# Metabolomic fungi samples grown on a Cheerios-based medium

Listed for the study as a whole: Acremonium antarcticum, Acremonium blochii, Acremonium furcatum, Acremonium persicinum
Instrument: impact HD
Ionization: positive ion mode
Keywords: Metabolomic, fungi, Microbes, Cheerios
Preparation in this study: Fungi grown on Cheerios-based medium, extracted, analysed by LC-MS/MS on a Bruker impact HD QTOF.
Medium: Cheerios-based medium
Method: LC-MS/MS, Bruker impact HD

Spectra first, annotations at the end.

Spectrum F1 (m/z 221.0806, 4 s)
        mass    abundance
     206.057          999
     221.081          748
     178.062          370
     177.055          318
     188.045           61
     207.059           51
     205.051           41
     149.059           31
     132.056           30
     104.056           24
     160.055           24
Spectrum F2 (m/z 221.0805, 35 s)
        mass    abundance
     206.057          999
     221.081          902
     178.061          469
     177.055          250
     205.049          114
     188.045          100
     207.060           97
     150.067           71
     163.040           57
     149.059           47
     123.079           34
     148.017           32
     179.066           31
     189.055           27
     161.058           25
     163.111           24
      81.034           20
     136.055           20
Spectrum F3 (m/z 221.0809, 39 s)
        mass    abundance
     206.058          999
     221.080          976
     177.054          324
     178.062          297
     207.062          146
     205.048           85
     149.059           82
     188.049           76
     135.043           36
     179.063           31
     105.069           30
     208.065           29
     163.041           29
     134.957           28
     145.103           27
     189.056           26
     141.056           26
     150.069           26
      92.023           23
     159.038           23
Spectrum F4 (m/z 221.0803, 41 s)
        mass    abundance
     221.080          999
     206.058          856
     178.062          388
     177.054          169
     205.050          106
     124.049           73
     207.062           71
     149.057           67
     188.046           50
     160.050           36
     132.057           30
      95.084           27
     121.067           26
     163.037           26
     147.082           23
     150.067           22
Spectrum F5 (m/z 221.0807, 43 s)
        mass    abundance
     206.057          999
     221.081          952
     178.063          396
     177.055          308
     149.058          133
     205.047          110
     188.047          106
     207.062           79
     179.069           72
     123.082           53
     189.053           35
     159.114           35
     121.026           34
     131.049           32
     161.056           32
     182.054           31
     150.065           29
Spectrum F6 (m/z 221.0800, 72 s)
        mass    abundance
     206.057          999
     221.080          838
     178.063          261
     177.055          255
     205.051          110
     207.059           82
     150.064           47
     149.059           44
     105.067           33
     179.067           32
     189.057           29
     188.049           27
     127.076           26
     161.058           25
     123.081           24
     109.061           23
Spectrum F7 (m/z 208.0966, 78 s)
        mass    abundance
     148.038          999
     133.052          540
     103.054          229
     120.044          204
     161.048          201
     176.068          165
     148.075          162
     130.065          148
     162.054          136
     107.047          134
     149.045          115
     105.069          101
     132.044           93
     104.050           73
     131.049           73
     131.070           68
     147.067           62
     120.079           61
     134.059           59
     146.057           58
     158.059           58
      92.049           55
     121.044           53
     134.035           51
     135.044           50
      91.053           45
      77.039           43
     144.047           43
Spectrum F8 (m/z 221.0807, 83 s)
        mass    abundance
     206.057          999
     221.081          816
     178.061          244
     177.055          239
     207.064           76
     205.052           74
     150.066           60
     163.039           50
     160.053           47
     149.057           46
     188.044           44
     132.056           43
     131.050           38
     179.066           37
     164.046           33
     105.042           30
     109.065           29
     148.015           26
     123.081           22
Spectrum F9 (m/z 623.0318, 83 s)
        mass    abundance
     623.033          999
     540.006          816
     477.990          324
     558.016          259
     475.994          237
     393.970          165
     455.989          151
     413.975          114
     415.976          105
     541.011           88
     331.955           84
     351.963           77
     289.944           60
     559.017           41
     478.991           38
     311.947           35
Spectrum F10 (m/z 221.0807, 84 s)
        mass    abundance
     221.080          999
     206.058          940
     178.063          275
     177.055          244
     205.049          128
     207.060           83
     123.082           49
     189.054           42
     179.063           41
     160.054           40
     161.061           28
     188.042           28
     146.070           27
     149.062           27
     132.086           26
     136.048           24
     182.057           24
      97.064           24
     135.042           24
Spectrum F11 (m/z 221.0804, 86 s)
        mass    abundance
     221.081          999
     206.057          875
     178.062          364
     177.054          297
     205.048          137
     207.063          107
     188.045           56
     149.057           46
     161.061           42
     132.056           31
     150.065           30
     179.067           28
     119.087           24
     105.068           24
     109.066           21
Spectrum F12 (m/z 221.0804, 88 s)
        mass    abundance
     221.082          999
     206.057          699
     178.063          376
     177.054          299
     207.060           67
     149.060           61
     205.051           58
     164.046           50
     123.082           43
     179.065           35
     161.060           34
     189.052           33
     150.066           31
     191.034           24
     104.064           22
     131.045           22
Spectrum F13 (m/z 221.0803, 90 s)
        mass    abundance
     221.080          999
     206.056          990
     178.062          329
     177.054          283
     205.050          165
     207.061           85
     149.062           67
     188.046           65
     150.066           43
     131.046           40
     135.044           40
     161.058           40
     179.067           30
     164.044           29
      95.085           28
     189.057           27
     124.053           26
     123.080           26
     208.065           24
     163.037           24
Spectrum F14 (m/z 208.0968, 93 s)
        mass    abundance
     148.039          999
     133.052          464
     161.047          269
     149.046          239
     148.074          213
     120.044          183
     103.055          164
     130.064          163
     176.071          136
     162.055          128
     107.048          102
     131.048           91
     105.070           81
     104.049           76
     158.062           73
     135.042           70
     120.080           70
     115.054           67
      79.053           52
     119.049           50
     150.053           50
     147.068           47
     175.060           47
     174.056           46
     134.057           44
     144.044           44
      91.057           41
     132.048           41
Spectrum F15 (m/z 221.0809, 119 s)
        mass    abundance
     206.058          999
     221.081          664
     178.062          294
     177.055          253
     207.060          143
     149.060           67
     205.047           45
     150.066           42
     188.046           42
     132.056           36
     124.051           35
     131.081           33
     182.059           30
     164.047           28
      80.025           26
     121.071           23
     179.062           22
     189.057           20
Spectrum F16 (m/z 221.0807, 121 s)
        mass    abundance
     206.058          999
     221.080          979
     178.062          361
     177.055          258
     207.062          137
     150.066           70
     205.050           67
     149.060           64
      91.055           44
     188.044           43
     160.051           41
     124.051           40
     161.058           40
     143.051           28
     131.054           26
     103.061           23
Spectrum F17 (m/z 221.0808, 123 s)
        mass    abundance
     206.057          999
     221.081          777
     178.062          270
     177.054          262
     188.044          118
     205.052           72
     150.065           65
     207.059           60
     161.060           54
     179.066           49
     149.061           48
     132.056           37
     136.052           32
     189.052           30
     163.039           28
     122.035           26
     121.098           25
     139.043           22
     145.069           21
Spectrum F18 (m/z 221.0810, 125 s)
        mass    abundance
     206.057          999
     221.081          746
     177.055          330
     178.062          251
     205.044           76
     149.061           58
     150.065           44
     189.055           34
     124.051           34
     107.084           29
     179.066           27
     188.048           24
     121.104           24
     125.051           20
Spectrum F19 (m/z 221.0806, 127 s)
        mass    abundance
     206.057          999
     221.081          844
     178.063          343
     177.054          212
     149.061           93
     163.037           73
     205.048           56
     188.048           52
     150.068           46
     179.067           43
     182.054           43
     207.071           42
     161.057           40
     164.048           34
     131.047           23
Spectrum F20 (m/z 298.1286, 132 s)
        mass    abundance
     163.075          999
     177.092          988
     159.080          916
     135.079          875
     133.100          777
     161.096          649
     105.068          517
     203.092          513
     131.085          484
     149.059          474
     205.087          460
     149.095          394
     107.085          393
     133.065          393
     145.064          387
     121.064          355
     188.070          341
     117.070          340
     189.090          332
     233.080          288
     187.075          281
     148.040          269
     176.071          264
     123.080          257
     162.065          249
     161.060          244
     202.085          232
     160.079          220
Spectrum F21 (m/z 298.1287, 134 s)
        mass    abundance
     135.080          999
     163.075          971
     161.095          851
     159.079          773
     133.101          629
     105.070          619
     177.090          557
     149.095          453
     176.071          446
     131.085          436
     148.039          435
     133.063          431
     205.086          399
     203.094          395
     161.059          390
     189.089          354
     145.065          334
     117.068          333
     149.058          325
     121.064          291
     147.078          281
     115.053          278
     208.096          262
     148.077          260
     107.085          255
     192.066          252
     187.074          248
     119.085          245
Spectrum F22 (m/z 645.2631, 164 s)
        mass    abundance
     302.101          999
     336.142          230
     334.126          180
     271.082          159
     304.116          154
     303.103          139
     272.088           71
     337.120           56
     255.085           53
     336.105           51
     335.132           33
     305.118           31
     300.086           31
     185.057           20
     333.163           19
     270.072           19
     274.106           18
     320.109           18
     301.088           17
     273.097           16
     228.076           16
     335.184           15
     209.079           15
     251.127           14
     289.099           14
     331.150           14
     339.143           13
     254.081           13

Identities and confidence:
F1 (221.0806): Level 3: C12H12O4 | [M+H]+ | Eugenitin or isomer | COc1cc2oc(C)cc(=O)c2c(O)c1C. Compound class: Benzopyrans.
Assigned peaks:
- 149.059 C9H9O2+ (C3H4O2 lost)
- 177.055 C10H9O3+ (C2H4O lost)
- 205.051 C11H9O4+ (CH4 lost)
- 221.081 C12H13O4+ precursor
F2 (221.0805): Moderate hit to Eugenitin, COc1cc2oc(C)cc(=O)c2c(O)c1C; C12H12O4 as [M+H]+. The formula is firmer than the structure.
Assigned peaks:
- 149.059 C9H9O2+ (C3H4O2 lost)
- 161.058 C10H9O2+ (C2H4O2 lost)
- 177.055 C10H9O3+ (C2H4O lost)
- 189.055 C11H9O3+ (CH4O lost)
- 205.049 C11H9O4+ (CH4 lost)
- 221.081 C12H13O4+ precursor
F3 (221.0809): [M+H]+ of C12H12O4. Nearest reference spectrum Eugenitin, COc1cc2oc(C)cc(=O)c2c(O)c1C; the fit is partial, so an isomer is as likely.
Assigned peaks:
- 149.059 C9H9O2+ (C3H4O2 lost)
- 177.054 C10H9O3+ (C2H4O lost)
- 205.048 C11H9O4+ (CH4 lost)
- 221.080 C12H13O4+ precursor
F4 (221.0803): Tentative: Eugenitin (C12H12O4, [M+H]+), COc1cc2oc(C)cc(=O)c2c(O)c1C, or a close isomer.
Assigned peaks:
- 177.054 C10H9O3+ (C2H4O lost)
- 205.050 C11H9O4+ (CH4 lost)
- 221.080 C12H13O4+ precursor
F5 (221.0807): C12H12O4, [M+H]+: Eugenitin or an isomer (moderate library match). COc1cc2oc(C)cc(=O)c2c(O)c1C.
Assigned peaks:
- 177.055 C10H9O3+ (C2H4O lost)
- 205.047 C11H9O4+ (CH4 lost)
- 221.081 C12H13O4+ precursor
F6 (221.0800): [M+H]+ of C12H12O4. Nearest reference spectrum Eugenitin, COc1cc2oc(C)cc(=O)c2c(O)c1C; the fit is partial, so an isomer is as likely. Compound class: Organoheterocyclic compounds > Benzopyrans.
Assigned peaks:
- 149.059 C9H9O2+ (C3H4O2 lost)
- 161.058 C10H9O2+ (C2H4O2 lost)
- 177.055 C10H9O3+ (C2H4O lost)
- 221.080 C12H13O4+ precursor
F7 (208.0966): C11H14NO3+; most likely C11H13NO3 as [M+H]+. No structure assigned.
Assigned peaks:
- 77.039 C6H5+ (C5H9NO3 lost)
- 91.053 C7H7+ (C4H7NO3 lost)
- 92.049 C6H6N+ (C5H8O3 lost)
- 103.054 C8H7+ (C3H7NO3 lost)
- 104.050 C7H6N+ (C4H8O3 lost)
- 105.069 C8H9+ (C3H5NO3 lost)
- 120.044 C7H6NO+ (C4H8O2 lost)
- 130.065 C9H8N+ (C2H6O3 lost)
- 131.049 C9H7O+ (C2H7NO2 lost)
- 132.044 C8H6NO+ (C3H8O2 lost)
- 134.059 C8H8NO+ (C3H6O2 lost)
- 135.044 C8H7O2+ (C3H7NO lost)
- 148.038 C8H6NO2+ (C3H8O lost)
- 148.075 C9H10NO+ (C2H4O2 lost)
- 158.059 C10H8NO+ (CH6O2 lost)
- 162.054 C9H8NO2+ (C2H6O lost)
F8 (221.0807): Formula C12H12O4, ion [M+H]+. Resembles Eugenitin (COc1cc2oc(C)cc(=O)c2c(O)c1C) but not peak for peak; possibly an isomer. Could also be 5,7-Dimethoxy-4-methylcoumarin (COc1cc(OC)c2c(C)cc(=O)oc2c1).
Assigned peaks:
- 177.055 C10H9O3+ (C2H4O lost)
- 221.081 C12H13O4+ precursor
F9 (623.0318): No confident match or formula.
F10 (221.0807): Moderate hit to Eugenitin, COc1cc2oc(C)cc(=O)c2c(O)c1C; C12H12O4 as [M+H]+. The formula is firmer than the structure.
Assigned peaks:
- 177.055 C10H9O3+ (C2H4O lost)
- 189.054 C11H9O3+ (CH4O lost)
- 205.049 C11H9O4+ (CH4 lost)
- 221.080 C12H13O4+ precursor
F11 (221.0804): Level 3: C12H12O4 | [M+H]+ | Eugenitin or isomer | COc1cc2oc(C)cc(=O)c2c(O)c1C.
Assigned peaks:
- 177.054 C10H9O3+ (C2H4O lost)
- 205.048 C11H9O4+ (CH4 lost)
- 221.081 C12H13O4+ precursor
F12 (221.0804): C12H12O4, [M+H]+: Eugenitin or an isomer (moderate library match). COc1cc2oc(C)cc(=O)c2c(O)c1C.
Assigned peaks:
- 149.060 C9H9O2+ (C3H4O2 lost)
- 161.060 C10H9O2+ (C2H4O2 lost)
- 177.054 C10H9O3+ (C2H4O lost)
- 221.082 C12H13O4+ precursor
F13 (221.0803): Formula C12H12O4, ion [M+H]+. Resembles Eugenitin (COc1cc2oc(C)cc(=O)c2c(O)c1C) but not peak for peak; possibly an isomer. (Benzopyrans).
Assigned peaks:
- 161.058 C10H9O2+ (C2H4O2 lost)
- 177.054 C10H9O3+ (C2H4O lost)
- 205.050 C11H9O4+ (CH4 lost)
- 221.080 C12H13O4+ precursor
F14 (208.0968): C11H14NO3+; most likely C11H13NO3 as [M+H]+. No structure assigned.
Assigned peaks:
- 79.053 C6H7+ (C5H7NO3 lost)
- 103.055 C8H7+ (C3H7NO3 lost)
- 104.049 C7H6N+ (C4H8O3 lost)
- 105.070 C8H9+ (C3H5NO3 lost)
- 107.048 C7H7O+ (C4H7NO2 lost)
- 115.054 C9H7+ (C2H7NO3 lost)
- 119.049 C8H7O+ (C3H7NO2 lost)
- 120.044 C7H6NO+ (C4H8O2 lost)
- 120.080 C8H10N+ (C3H4O3 lost)
- 130.064 C9H8N+ (C2H6O3 lost)
- 131.048 C9H7O+ (C2H7NO2 lost)
- 144.044 C9H6NO+ (C2H8O2 lost)
- 148.039 C8H6NO2+ (C3H8O lost)
- 148.074 C9H10NO+ (C2H4O2 lost)
- 150.053 C8H8NO2+ (C3H6O lost)
- 162.055 C9H8NO2+ (C2H6O lost)
- 176.071 C10H10NO2+ (CH4O lost)
F15 (221.0809): [M+H]+ of C12H12O4. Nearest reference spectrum Eugenitin, COc1cc2oc(C)cc(=O)c2c(O)c1C; the fit is partial, so an isomer is as likely.
Assigned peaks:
- 149.060 C9H9O2+ (C3H4O2 lost)
- 177.055 C10H9O3+ (C2H4O lost)
- 221.081 C12H13O4+ precursor
F16 (221.0807): Tentative: Eugenitin (C12H12O4, [M+H]+), COc1cc2oc(C)cc(=O)c2c(O)c1C, or a close isomer. Compound class: Benzopyrans.
Assigned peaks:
- 149.060 C9H9O2+ (C3H4O2 lost)
- 161.058 C10H9O2+ (C2H4O2 lost)
- 177.055 C10H9O3+ (C2H4O lost)
- 205.050 C11H9O4+ (CH4 lost)
- 221.080 C12H13O4+ precursor
F17 (221.0808): Tentative: Eugenitin (C12H12O4, [M+H]+), COc1cc2oc(C)cc(=O)c2c(O)c1C, or a close isomer.
Assigned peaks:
- 161.060 C10H9O2+ (C2H4O2 lost)
- 177.054 C10H9O3+ (C2H4O lost)
- 221.081 C12H13O4+ precursor
F18 (221.0810): The ion is C12H13O4+. Likely class: Benzopyrans.
Assigned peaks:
- 177.055 C10H9O3+ (C2H4O lost)
- 221.081 C12H13O4+ precursor
F19 (221.0806): Level 3: C12H12O4 | [M+H]+ | Eugenitin or isomer | COc1cc2oc(C)cc(=O)c2c(O)c1C Ambiguous: 5,7-Dimethoxy-4-methylcoumarin (COc1cc(OC)c2c(C)cc(=O)oc2c1) fits too. (Organoheterocyclic compounds / Benzopyrans).
Assigned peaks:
- 149.061 C9H9O2+ (C3H4O2 lost)
- 177.054 C10H9O3+ (C2H4O lost)
- 205.048 C11H9O4+ (CH4 lost)
- 221.081 C12H13O4+ precursor
F20 (298.1286): The ion is C14H20NO6+.
Chance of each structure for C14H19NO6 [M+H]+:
- Triticone E, CCC=C1C=CC(=O)C(O)C12C(=O)N(OC)C(C)(O)C2O 35%
- not listed 65%
Assigned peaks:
- 107.085 C8H11+ (C6H9NO6 lost)
- 117.070 C9H9+ (C5H11NO6 lost)
- 121.064 C8H9O+ (C6H11NO5 lost)
- 131.085 C10H11+ (C4H9NO6 lost)
- 133.065 C9H9O+ (C5H11NO5 lost)
- 133.100 C10H13+ (C4H7NO6 lost)
- 135.079 C9H11O+ (C5H9NO5 lost)
- 145.064 C10H9O+ (C4H11NO5 lost)
- 148.040 C8H6NO2+ (C6H14O4 lost)
- 149.059 C9H9O2+ (C5H11NO4 lost)
- 149.095 C10H13O+ (C4H7NO5 lost)
- 159.080 C11H11O+ (C3H9NO5 lost)
- 161.060 C10H9O2+ (C4H11NO4 lost)
- 161.096 C11H13O+ (C3H7NO5 lost)
- 163.075 C10H11O2+ (C4H9NO4 lost)
- 176.071 C10H10NO2+ (C4H10O4 lost)
- 177.092 C11H13O2+ (C3H7NO4 lost)
- 187.075 C12H11O2+ (C2H9NO4 lost)
- 188.070 C11H10NO2+ (C3H10O4 lost)
- 189.090 C12H13O2+ (C2H7NO4 lost)
- 202.085 C12H12NO2+ (C2H8O4 lost)
- 203.092 C9H15O5+ (C5H5NO lost)
- 205.087 C12H13O3+ (C2H7NO3 lost)
- 233.080 C13H13O4+ (CH7NO2 lost)
F21 (298.1287): The ion is C14H20NO6+.
Chance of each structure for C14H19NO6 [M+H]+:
- Triticone E, CCC=C1C=CC(=O)C(O)C12C(=O)N(OC)C(C)(O)C2O 35%
- not listed 65%
Assigned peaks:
- 105.070 C8H9+ (C6H11NO6 lost)
- 107.085 C8H11+ (C6H9NO6 lost)
- 115.053 C9H7+ (C5H13NO6 lost)
- 119.085 C9H11+ (C5H9NO6 lost)
- 121.064 C8H9O+ (C6H11NO5 lost)
- 131.085 C10H11+ (C4H9NO6 lost)
- 133.063 C9H9O+ (C5H11NO5 lost)
- 133.101 C10H13+ (C4H7NO6 lost)
- 135.080 C9H11O+ (C5H9NO5 lost)
- 145.065 C10H9O+ (C4H11NO5 lost)
- 148.039 C8H6NO2+ (C6H14O4 lost)
- 148.077 C9H10NO+ (C5H10O5 lost)
- 149.095 C10H13O+ (C4H7NO5 lost)
- 159.079 C11H11O+ (C3H9NO5 lost)
- 161.059 C10H9O2+ (C4H11NO4 lost)
- 161.095 C11H13O+ (C3H7NO5 lost)
- 163.075 C10H11O2+ (C4H9NO4 lost)
- 176.071 C10H10NO2+ (C4H10O4 lost)
- 177.090 C11H13O2+ (C3H7NO4 lost)
- 187.074 C12H11O2+ (C2H9NO4 lost)
- 189.089 C12H13O2+ (C2H7NO4 lost)
- 192.066 C10H10NO3+ (C4H10O3 lost)
- 205.086 C12H13O3+ (C2H7NO3 lost)
- 208.096 C11H14NO3+ (C3H6O3 lost)
F22 (645.2631): Unknown.
